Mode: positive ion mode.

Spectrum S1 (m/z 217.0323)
70.0656, 3; 72.0812, 5; 73.0653, 3; 84.0447, 4; 84.0810, 6; 97.0286, 5 [C5H5O2+ (CH5NaO5 lost)]; 116.0711, 3; 119.0191, 4; 155.0318, 17 [C5H8NaO4+ (CH2O3 lost)]; 199.0216, 100 [C6H8NaO6+ (H2O lost)]; 217.0326, 14 [C6H10NaO7+ precursor]
Annotation?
C6H10NaO7+; most likely C6H10O7 as [M+Na]+. No structure assigned. Estimated probability 0.97. Elutes at 179 s.
Chance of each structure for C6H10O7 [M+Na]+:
- 2,3,4,5-tetrahydroxy-6-oxohexanoic acid, O=CC(O)C(O)C(O)C(O)C(=O)O, p=0.22
- Glucuronic acid, O=C(O)C1OC(O)C(O)C(O)C1O, p=0.06
- 2,3,4-trihydroxy-5-(hydroxymethyl)oxolane-2-carboxylic acid, O=C(O)C1(O)OC(CO)C(O)C1O, p=0.04
- other, p=0.68

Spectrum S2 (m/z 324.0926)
81.0337, 30; 84.0446, 87 [C4H6NO+]; 85.0287, 15 [C4H5O2+]; 96.0445, 18; 97.0286, 90 [C5H5O2+]; 98.0602, 10; 102.0552, 16 [C4H8NO2+]; 106.0656, 6; 114.0553, 15 [C5H8NO2+]; 126.0551, 23 [C6H8NO2+ (C5H10O8 lost)]; 130.0501, 28 [C5H8NO3+ (C6H10O7 lost)]; 134.0602, 56; 136.0759, 10 [C8H10NO+ (C3H8O9 lost)]; 141.0185, 10 [C6H5O4+ (C5H13NO6 lost)]; 142.0501, 9 [C6H8NO3+ (C5H10O7 lost)]; 148.0606, 17 [C5H10NO4+ (C6H8O6 lost)]; 158.0449, 6 [C6H8NO4+ (C5H10O6 lost)]; 162.0553, 42; 172.0601, 8 [C7H10NO4+ (C4H8O6 lost)]; 178.0500, 17 [C9H8NO3+ (C2H10O7 lost)]; 180.0659, 30 [C9H10NO3+ (C2H8O7 lost)]; 196.0604, 7 [C9H10NO4+ (C2H8O6 lost)]; 206.0452, 28 [C10H8NO4+ (CH10O6 lost)]; 208.0608, 58 [C10H10NO4+ (CH8O6 lost)]; 214.0704, 9 [C9H12NO5+ (C2H6O5 lost)]; 224.0558, 25 [C10H10NO5+ (CH8O5 lost)]; 226.0713, 71 [C10H12NO5+ (CH6O5 lost)]; 232.0822, 6; 242.0665, 12 [C10H12NO6+ (CH6O4 lost)]; 252.0500, 7 [C11H10NO6+ (H8O4 lost)]; 260.0765, 34 [C10H14NO7+ (CH2O2 + H2O lost)]; 270.0608, 31 [C11H12NO7+ (3 H2O lost)]; 278.0871, 17 [C10H16NO8+ (CH2O2 lost)]; 288.0713, 100 [C11H14NO8+ (2 H2O lost)]; 306.0816, 66 [C11H16NO9+ (H2O lost)]; 324.0926, 46 [C11H18NO10+ precursor]
Annotation?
Level 3: related to the [M+H]+ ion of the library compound, O=CC(NC(CCC(=O)O)C(=O)O)C(O)C(O)C(O)CO, with +O -H2 (+13.9793 Da). So [M+H]+ of C11H17NO10. Treat the relationship as a lead only. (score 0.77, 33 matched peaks). Elutes at 178 s.

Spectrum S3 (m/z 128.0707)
80.0498, 3; 82.0654, 100 [C5H8N+ (CH2O2 lost)]; 100.0758, 10 [C5H10NO+ (CO lost)]; 110.0602, 9 [C6H8NO+ (H2O lost)]; 111.0078, 3; 128.0707, 67 [C6H10NO2+ precursor]
What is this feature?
Ion formula C6H10NO2+; adduct and structure open. Estimated probability 1.00. Elutes at 178 s.

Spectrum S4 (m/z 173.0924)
70.0656, 4 [C4H8N+ (C3H5NO3 lost)]; 72.0448, 7 [C3H6NO+ (C4H7NO2 lost)]; 72.0812, 26 [C4H10N+ (C3H3NO3 lost)]; 81.0337, 4; 82.0654, 16 [C5H8N+ (C2H5NO3 lost)]; 83.0608, 3; 84.0446, 19 [C4H6NO+ (C3H7NO2 lost)]; 85.0288, 3; 85.0651, 8 [C5H9O+ (C2H4N2O2 lost)]; 86.0967, 11 [C5H12N+ (C2HNO3 lost)]; 87.0555, 6 [C3H7N2O+ (C4H6O2 lost)]; 98.9844, 76; 110.0602, 12 [C6H8NO+ (CH5NO2 lost)]; 112.0761, 5 [C6H10NO+ (CH3NO2 lost)]; 114.0916, 3; 127.0868, 100 [C6H11N2O+ (CH2O2 lost)]; 128.0708, 39 [C6H10NO2+ (CH3NO lost)]; 128.1072, 8; 138.0555, 4; 144.0809, 3; 145.0134, 4; 146.9967, 9; 156.0658, 28 [C7H10NO3+ (NH3 lost)]; 156.1387, 46; 165.0072, 4; 170.0603, 3; 173.0923, 63 [C7H13N2O3+ precursor]
Which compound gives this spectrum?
Ion formula C7H13N2O3+; adduct and structure open. Class: Carboxylic acids and derivatives. Estimated probability 0.97. Elutes at 184 s.

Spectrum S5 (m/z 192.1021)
84.0446, 5 [C4H6NO+ (C7H8O lost)]; 121.0286, 100 [C7H5O2+ (C4H9N lost)]; 146.0602, 27 [C9H8NO+ (C2H6O lost)]; 163.0589, 3; 192.1021, 46 [C11H14NO2+ precursor]
Best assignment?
Ion formula C11H14NO2+; adduct and structure open. Estimated probability 0.99. Elutes at 179 s.

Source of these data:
Organism or sample type: Solanum lycopersicum
Acquired on: Q Exactive
Study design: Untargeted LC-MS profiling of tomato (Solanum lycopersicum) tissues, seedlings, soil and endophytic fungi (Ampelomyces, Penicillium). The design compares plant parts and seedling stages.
Extract: methanol-water (1:1)
Material: Mesocarp
Method: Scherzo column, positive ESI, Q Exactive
Dataset: Tomato Endophyte Positive Mode
Tags: Tomato, Endophyte
Accession: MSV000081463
